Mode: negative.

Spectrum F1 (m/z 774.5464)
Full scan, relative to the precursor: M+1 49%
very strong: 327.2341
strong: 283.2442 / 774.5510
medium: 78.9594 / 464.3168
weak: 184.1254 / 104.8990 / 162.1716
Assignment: Ion C45H77NO7P-, likely [M-H]- of C45H78NO7P; structure open. Likely class: Glycerophospholipids. (p = 0.97). Retention 16.4 min. Energy setting: 40.
Assigned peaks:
- 78.9594 O3P-
- 283.2442 C21H31-
- 327.2341 C22H31O2-
- 464.3168 C23H47NO6P-
- 774.5510 C45H77NO7P- precursor

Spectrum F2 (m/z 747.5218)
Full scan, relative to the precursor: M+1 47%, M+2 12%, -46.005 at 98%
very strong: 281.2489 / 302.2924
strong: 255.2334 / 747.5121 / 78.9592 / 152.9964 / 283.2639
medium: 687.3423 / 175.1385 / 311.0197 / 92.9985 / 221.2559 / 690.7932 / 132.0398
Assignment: [M-H]- of PG 16:0_18:1, C40H77O10P (rule-based lipid annotation). Retention 16.3 min. Energy setting: 40.
Assigned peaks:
- 78.9592 O3P-
- 152.9964 C3H6O5P-
- 255.2334 C16H31O2-
- 281.2489 C18H33O2-
- 747.5121 C40H76O10P- precursor

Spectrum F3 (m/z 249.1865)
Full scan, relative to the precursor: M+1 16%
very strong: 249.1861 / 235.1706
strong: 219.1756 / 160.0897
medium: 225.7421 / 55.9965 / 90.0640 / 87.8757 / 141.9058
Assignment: Ion C16H25O2-, likely [M-H]- of C16H26O2; structure open. Likely class: Benzene and substituted derivatives. (p = 0.95). Retention 16.2 min. Energy setting: 40.
Candidates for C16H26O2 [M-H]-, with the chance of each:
- 2,6-ditert-butyl-4-(methoxymethyl)phenol, COCc1cc(C(C)(C)C)c(O)c(C(C)(C)C)c1 27%
- 4-(methoxymethyl)-2,6-bis(2-methylpropyl)phenol, COCc1cc(CC(C)C)c(O)c(CC(C)C)c1 6%
- Cc1cc(C(C)(C)CC(C)(C)C)cc(CO)c1O 6%
- 2,6-di(butan-2-yl)-4-(methoxymethyl)phenol, CCC(C)c1cc(COC)cc(C(C)CC)c1O 4%
- something else 57%
Assigned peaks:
- 160.0897 C11H12O-•
- 219.1756 C15H23O-
- 235.1706 C15H23O2-
- 249.1861 C16H25O2- precursor

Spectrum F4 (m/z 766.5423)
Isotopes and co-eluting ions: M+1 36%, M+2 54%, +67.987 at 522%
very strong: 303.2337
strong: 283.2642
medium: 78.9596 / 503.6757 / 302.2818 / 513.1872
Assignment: [M-H]- of PE 38:4, C43H78NO8P. (p = 0.90). Retention 16.1 min. Energy setting: 40.
Assigned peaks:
- 78.9596 O3P-
- 283.2642 C18H35O2-
- 303.2337 C20H31O2-

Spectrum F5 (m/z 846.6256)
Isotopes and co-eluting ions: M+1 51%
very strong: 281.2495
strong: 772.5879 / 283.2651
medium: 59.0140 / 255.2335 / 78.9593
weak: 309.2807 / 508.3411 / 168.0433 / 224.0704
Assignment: PC 18:0_18:1, C44H86NO8P, [M+CH3COO]-; phosphatidylcholine by its class-specific fragments. Retention 16.4 min. Energy setting: 40.
Assigned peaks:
- 59.0140 C2H3O2-
- 78.9593 O3P-
- 255.2335 C16H31O2-
- 281.2495 C18H33O2-
- 283.2651 C18H35O2-
- 309.2807 C20H37O2-
- 772.5879 C43H83NO8P-

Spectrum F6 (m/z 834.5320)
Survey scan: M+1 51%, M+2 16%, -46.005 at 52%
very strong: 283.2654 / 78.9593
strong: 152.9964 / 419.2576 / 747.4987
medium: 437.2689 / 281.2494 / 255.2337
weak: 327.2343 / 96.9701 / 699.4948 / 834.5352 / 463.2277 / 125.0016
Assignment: phosphatidylserine; PS 18:0_22:6; C46H78NO10P; [M-H]-. Retention 16.3 min. Energy setting: 40.
Assigned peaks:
- 78.9593 O3P-
- 96.9701 H2O4P-
- 152.9964 C3H6O5P-
- 255.2337 C16H31O2-
- 281.2494 C18H33O2-
- 283.2654 C18H35O2-
- 327.2343 C22H31O2-
- 419.2576 C21H40O6P-
- 437.2689 C21H42O7P-
- 463.2277 C25H36O6P-
- 747.4987 C43H72O8P-
- 834.5352 C46H77NO10P- precursor

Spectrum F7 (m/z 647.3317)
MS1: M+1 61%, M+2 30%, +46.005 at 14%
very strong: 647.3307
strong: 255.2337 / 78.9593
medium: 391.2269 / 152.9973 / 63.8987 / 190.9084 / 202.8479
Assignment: Not annotated. Retention 16.4 min. Energy setting: 40.

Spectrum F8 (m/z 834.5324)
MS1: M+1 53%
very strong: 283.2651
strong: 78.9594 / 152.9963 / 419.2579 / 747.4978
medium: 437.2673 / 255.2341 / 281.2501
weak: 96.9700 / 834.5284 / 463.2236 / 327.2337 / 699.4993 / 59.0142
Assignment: Fragments are those of a phosphatidylserine. Mass fits PS 18:0_22:6, C46H78NO10P, as [M-H]-. Retention 16.2 min. Energy setting: 40.
Assigned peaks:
- 78.9594 O3P-
- 96.9700 H2O4P-
- 152.9963 C3H6O5P-
- 255.2341 C16H31O2-
- 281.2501 C18H33O2-
- 283.2651 C18H35O2-
- 327.2337 C22H31O2-
- 419.2579 C21H40O6P-
- 699.4993 C39H72O8P-
- 747.4978 C43H72O8P-
- 834.5284 C46H77NO10P- precursor

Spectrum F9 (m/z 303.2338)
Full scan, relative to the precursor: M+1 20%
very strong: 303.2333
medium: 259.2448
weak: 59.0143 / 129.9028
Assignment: The ion is C20H31O2-. Likely class: Fatty Acyls. May be an in-source fragment. (p = 0.99). Retention 16.3 min. Energy setting: 40.
Assigned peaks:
- 59.0143 C2H3O2-
- 259.2448 C19H31-
- 303.2333 C20H31O2- precursor

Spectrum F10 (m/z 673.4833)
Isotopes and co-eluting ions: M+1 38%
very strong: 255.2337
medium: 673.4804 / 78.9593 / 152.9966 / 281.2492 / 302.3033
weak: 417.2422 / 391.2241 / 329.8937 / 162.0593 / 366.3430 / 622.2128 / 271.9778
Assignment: Head-group and chain ions give phosphatidic acid: PA 16:0_18:1, C37H71O8P, [M-H]-. Retention 16.2 min. Energy setting: 40.
Assigned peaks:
- 78.9593 O3P-
- 152.9966 C3H6O5P-
- 255.2337 C16H31O2-
- 281.2492 C18H33O2-
- 417.2422 C21H38O6P-
- 673.4804 C37H70O8P- precursor

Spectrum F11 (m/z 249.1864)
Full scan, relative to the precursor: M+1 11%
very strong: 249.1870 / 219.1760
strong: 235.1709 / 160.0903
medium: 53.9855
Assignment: Ion C16H25O2-, likely [M-H]- of C16H26O2; structure open. Likely class: Benzene and substituted derivatives. (p = 0.99). Retention 16.4 min. Energy setting: 40.
Candidates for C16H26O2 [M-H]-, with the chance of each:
- 2,6-ditert-butyl-4-(methoxymethyl)phenol, COCc1cc(C(C)(C)C)c(O)c(C(C)(C)C)c1 28%
- 4-(methoxymethyl)-2,6-bis(2-methylpropyl)phenol, COCc1cc(CC(C)C)c(O)c(CC(C)C)c1 6%
- Cc1cc(C(C)(C)CC(C)(C)C)cc(CO)c1O 6%
- 2,6-di(butan-2-yl)-4-(methoxymethyl)phenol, CCC(C)c1cc(COC)cc(C(C)CC)c1O 4%
- something else 56%
Assigned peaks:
- 160.0903 C11H12O-•
- 219.1760 C15H23O-
- 235.1709 C15H23O2-
- 249.1870 C16H25O2- precursor

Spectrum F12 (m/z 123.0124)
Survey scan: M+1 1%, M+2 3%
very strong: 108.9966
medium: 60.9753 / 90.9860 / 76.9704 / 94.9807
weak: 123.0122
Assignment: Best ion formula, uncertain: C3H7O3S-. (p = 0.63). Retention 16.3 min. Energy setting: 40.
Assigned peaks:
- 60.9753 CHOS-
- 76.9704 CHO2S-
- 90.9860 C2H3O2S-
- 94.9807 CH3O3S-
- 108.9966 C2H5O3S-
- 123.0122 C3H7O3S- precursor

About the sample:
Sample origin: Mus musculus
Mass spectrometer: Thermo Q Exactive HF hybrid Orbitrap
Material: anterior cingulate cortex
Genotype: Shank3b knockout
Run details: treatment: KO; chromatography: Reversed phase; Thermo Hypersil GOLD aQ (100 x 2.1mm,1.9um); sample source: Anterior Cingulate Cortex
Title: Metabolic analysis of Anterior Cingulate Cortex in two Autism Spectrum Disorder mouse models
